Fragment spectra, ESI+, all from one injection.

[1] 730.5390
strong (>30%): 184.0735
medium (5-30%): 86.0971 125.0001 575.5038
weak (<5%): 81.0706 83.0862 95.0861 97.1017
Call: PC 32:2, C40H76NO8P, [M+H]+; phosphatidylcholine by its class-specific fragments. Sum composition; the individual chains are not resolved. Observed at 6.0 min.
Peaks: 81.0706: C6H9+; 86.0971: C5H12N+; 95.0861: C7H11+; 125.0001: C2H6O4P+; 184.0735: C5H15NO4P+; 575.5038: C37H67O4+

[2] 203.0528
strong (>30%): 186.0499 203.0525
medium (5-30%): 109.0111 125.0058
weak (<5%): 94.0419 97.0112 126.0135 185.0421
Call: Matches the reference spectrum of Diphenylsulfoxide. Formula C12H10OS, ion [M+H]+, structure c1ccccc1S(=O)c1ccccc1. Observed at 4.8 min.
Peaks: 97.0112: C5H5S+; 109.0111: C6H5S+; 125.0058: C6H5OS+; 185.0421: C12H9S+; 186.0499: C12H10S+•; 203.0525: precursor

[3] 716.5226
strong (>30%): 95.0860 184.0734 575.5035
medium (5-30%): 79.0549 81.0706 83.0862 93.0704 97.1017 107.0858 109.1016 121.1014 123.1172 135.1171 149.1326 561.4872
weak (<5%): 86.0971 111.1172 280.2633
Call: The ion is C39H75NO8P+. Likely class: Glycerophospholipids. Observed at 5.9 min.
Peaks: 79.0549: C6H7+; 81.0706: C6H9+; 83.0862: C6H11+; 86.0971: C5H12N+; 93.0704: C7H9+; 95.0860: C7H11+; 97.1017: C7H13+; 107.0858: C8H11+; 109.1016: C8H13+; 111.1172: C8H15+; 121.1014: C9H13+; 123.1172: C9H15+; 135.1171: C10H15+; 149.1326: C11H17+; 184.0734: C5H15NO4P+; 280.2633: C18H34NO+; 561.4872: C36H65O4+; 575.5035: C37H67O4+

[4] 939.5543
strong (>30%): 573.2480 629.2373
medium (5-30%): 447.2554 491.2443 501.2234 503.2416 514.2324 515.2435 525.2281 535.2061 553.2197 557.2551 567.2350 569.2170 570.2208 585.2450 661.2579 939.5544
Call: No annotation. Observed at 7.7 min.

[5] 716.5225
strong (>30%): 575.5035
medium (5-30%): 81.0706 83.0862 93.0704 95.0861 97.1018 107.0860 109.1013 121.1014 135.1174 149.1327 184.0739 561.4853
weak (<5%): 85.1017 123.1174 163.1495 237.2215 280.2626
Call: The ion is C39H75NO8P+. Observed at 8.1 min.
Peaks: 81.0706: C6H9+; 83.0862: C6H11+; 93.0704: C7H9+; 95.0861: C7H11+; 97.1018: C7H13+; 107.0860: C8H11+; 109.1013: C8H13+; 121.1014: C9H13+; 123.1174: C9H15+; 135.1174: C10H15+; 149.1327: C11H17+; 184.0739: C5H15NO4P+; 237.2215: C16H29O+; 575.5035: C37H67O4+

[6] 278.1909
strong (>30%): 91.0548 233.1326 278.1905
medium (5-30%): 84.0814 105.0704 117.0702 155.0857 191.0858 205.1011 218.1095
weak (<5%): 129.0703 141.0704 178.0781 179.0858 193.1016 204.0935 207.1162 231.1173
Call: Neutral formula C20H23N ([M+H]+); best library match Amitriptyline, SMILES CN(C)CCC=C1c2ccccc2CCc2ccccc21. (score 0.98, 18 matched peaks). Observed at 4.9 min.
Peaks: 84.0814: C5H10N+; 91.0548: C7H7+ benzyl/tropylium; 105.0704: C8H9+; 117.0702: C9H9+; 129.0703: C10H9+; 141.0704: C11H9+; 155.0857: C12H11+; 179.0858: C14H11+; 191.0858: C15H11+; 193.1016: C15H13+; 205.1011: C16H13+; 218.1095: C17H14+•; 233.1326: C18H17+; 278.1905: precursor

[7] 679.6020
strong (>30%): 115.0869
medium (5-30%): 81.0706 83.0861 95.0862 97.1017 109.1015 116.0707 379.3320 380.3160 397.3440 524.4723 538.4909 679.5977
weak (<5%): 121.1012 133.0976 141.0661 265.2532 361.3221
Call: Ion C41H79N2O5+, likely [M+H]+ of C41H78N2O5; structure open. Observed at 6.2 min.
Peaks: 81.0706: C6H9+; 83.0861: C6H11+; 95.0862: C7H11+; 97.1017: C7H13+; 109.1015: C8H13+; 115.0869: C5H11N2O+; 116.0707: C5H10NO2+; 361.3221: C23H41N2O+; 379.3320: C23H43N2O2+; 380.3160: C23H42NO3+; 397.3440: C23H45N2O3+; 679.5977: precursor
Possible structures for C41H78N2O5 [M+H]+ (probability): CCCCCCCCC=CCCCCCCCC(=O)OC(CCCCCCCCCCCCCCC)CC(=O)NC(CCCN)C(=O)O (in silico) (10%); CCCCCCCCC=CCCCCCCCC(=O)OC(CCCCCCCCC)CCCCCCCC(=O)NC(CCCN)C(=O)O (10%); something else (80%)

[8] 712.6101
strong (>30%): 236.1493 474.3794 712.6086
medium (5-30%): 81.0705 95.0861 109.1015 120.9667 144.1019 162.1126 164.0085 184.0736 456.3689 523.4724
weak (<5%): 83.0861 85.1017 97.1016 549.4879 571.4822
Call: Fragments are those of a DGTS or DGTA betaine lipid. Mass fits DGTS 32:0, C42H81NO7, as [M+H]+. Observed at 5.8 min.
Peaks: 81.0705: C6H9+; 83.0861: C6H11+; 85.1017: C6H13+; 95.0861: C7H11+; 97.1016: C7H13+; 109.1015: C8H13+; 144.1019: C7H14NO2+; 162.1126: C7H16NO3+; 236.1493: C10H22NO5+; 456.3689: C26H50NO5+; 474.3794: C26H52NO6+; 523.4724: C33H63O4+; 712.6086: precursor

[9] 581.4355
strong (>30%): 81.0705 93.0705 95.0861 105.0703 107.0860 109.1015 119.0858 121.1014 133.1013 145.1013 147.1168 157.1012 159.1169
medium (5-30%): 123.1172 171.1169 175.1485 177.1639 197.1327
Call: Tentative composition C41H57O2+. Observed at 6.7 min.
Peaks: 81.0705: C6H9+; 93.0705: C7H9+; 95.0861: C7H11+; 105.0703: C8H9+; 107.0860: C8H11+; 109.1015: C8H13+; 119.0858: C9H11+; 121.1014: C9H13+; 123.1172: C9H15+; 133.1013: C10H13+; 145.1013: C11H13+; 147.1168: C11H15+; 157.1012: C12H13+; 159.1169: C12H15+; 171.1169: C13H15+; 175.1485: C13H19+; 177.1639: C13H21+; 197.1327: C15H17+

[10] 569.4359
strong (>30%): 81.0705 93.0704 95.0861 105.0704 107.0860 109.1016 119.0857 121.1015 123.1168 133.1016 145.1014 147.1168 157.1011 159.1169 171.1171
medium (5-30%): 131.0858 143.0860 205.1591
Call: [M+H]+ of C40H56O2. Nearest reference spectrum Zeaxanthin, CC(C=CC=C(C)C=CC1=C(C)CC(O)CC1(C)C)=CC=CC=C(C)C=CC=C(C)C=CC1=C(C)CC(O)CC1(C)C; the fit is partial, so an isomer is as likely. Observed at 6.3 min.
Peaks: 93.0704: C7H9+; 95.0861: C7H11+; 105.0704: C8H9+; 107.0860: C8H11+; 109.1016: C8H13+; 119.0857: C9H11+; 121.1015: C9H13+; 131.0858: C10H11+; 133.1016: C10H13+; 143.0860: C11H11+; 145.1014: C11H13+; 147.1168: C11H15+; 157.1011: C12H13+; 159.1169: C12H15+; 171.1171: C13H15+

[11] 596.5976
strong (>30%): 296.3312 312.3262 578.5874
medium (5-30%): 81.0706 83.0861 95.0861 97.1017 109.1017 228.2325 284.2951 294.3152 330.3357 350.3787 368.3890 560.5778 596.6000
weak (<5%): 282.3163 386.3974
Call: Ion C38H78NO3+, likely [M+H]+ of C38H77NO3; structure open. Likely class: Sphingolipids. Observed at 6.2 min.
Peaks: 81.0706: C6H9+; 83.0861: C6H11+; 95.0861: C7H11+; 97.1017: C7H13+; 109.1017: C8H13+; 228.2325: C14H30NO+; 282.3163: C19H40N+; 284.2951: C18H38NO+; 296.3312: C20H42N+; 312.3262: C20H42NO+; 350.3787: C24H48N+; 368.3890: C24H50NO+; 560.5778: C38H74NO+; 578.5874: C38H76NO2+; 596.6000: precursor

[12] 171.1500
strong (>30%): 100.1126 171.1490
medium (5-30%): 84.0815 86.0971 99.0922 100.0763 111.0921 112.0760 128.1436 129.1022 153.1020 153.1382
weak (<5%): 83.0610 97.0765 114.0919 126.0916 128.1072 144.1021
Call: Ion C9H19N2O+, likely [M+H]+ of C9H18N2O; structure open. Observed at 0.3 min.
Peaks: 83.0610: C4H7N2+; 84.0815: C5H10N+; 86.0971: C5H12N+; 97.0765: C5H9N2+; 99.0922: C5H11N2+; 100.0763: C5H10NO+; 100.1126: C6H14N+; 111.0921: C6H11N2+; 112.0760: C6H10NO+; 114.0919: C6H12NO+; 126.0916: C7H12NO+; 128.1072: C7H14NO+; 128.1436: C8H18N+; 129.1022: C6H13N2O+; 153.1382: C9H17N2+; 171.1490: precursor

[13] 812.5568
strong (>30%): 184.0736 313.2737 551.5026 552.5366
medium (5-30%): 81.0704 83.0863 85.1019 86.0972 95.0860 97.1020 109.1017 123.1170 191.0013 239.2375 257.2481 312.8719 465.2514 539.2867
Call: The ion is best explained as C41H82NO12S+. Observed at 5.5 min.
Peaks: 81.0704: C6H9+; 83.0863: C6H11+; 85.1019: C6H13+; 86.0972: C5H12N+; 95.0860: C7H11+; 97.1020: C7H13+; 109.1017: C8H13+; 123.1170: C9H15+; 184.0736: C9H12O4+•; 191.0013: C6H7O5S+; 239.2375: C16H31O+; 257.2481: C16H33O2+; 313.2737: C19H37O3+; 465.2514: C22H41O8S+; 552.5366: C35H70NO3+

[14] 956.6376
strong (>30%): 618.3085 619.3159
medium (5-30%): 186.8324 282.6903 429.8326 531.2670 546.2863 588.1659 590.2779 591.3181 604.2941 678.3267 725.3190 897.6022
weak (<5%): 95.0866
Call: Unknown. Observed at 7.3 min.

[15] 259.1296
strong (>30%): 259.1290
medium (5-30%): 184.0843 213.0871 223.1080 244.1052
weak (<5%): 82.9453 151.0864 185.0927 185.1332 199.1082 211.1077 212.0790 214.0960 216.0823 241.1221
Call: Ion C11H19N2O5+, likely [M+H]+ of C11H18N2O5; structure open. Observed at 0.9 min.
Peaks: 151.0864: C8H11N2O+; 184.0843: C8H12N2O3+•; 185.0927: C8H13N2O3+; 199.1082: C9H15N2O3+; 211.1077: C10H15N2O3+; 212.0790: C9H12N2O4+•; 213.0871: C9H13N2O4+; 223.1080: C11H15N2O3+; 244.1052: C10H16N2O5+•; 259.1290: precursor
Possible structures for C11H18N2O5 [M+H]+ (probability): aplysiapalythine C, CN=C1CC(O)(CO)CC(NCC(=O)O)=C1OC (29%); COC1=C(NC=C(O)CO)CC(O)(CO)CC1=N (in silico) (6%); something else (65%)

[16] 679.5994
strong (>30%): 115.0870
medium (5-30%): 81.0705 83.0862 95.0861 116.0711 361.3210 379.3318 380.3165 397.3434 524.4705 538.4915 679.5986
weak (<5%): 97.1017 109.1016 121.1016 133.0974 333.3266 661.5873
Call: Ion C41H79N2O5+, likely [M+H]+ of C41H78N2O5; structure open. Likely class: Carboxylic acids and derivatives. Observed at 8.0 min.
Peaks: 81.0705: C6H9+; 83.0862: C6H11+; 95.0861: C7H11+; 97.1017: C7H13+; 109.1016: C8H13+; 115.0870: C5H11N2O+; 116.0711: C5H10NO2+; 361.3210: C23H41N2O+; 379.3318: C23H43N2O2+; 380.3165: C23H42NO3+; 397.3434: C23H45N2O3+; 524.4705: C32H62NO4+; 679.5986: precursor
Possible structures for C41H78N2O5 [M+H]+ (probability): CCCCCCCCC=CCCCCCCCC(=O)OC(CCCCCCCCCCCCCCC)CC(=O)NC(CCCN)C(=O)O (in silico) (10%); CCCCCCCCC=CCCCCCCCC(=O)OC(CCCCCCCCC)CCCCCCCC(=O)NC(CCCN)C(=O)O (10%); something else (80%)

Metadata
Instrument: Q Exactive
Run type: blank
Study: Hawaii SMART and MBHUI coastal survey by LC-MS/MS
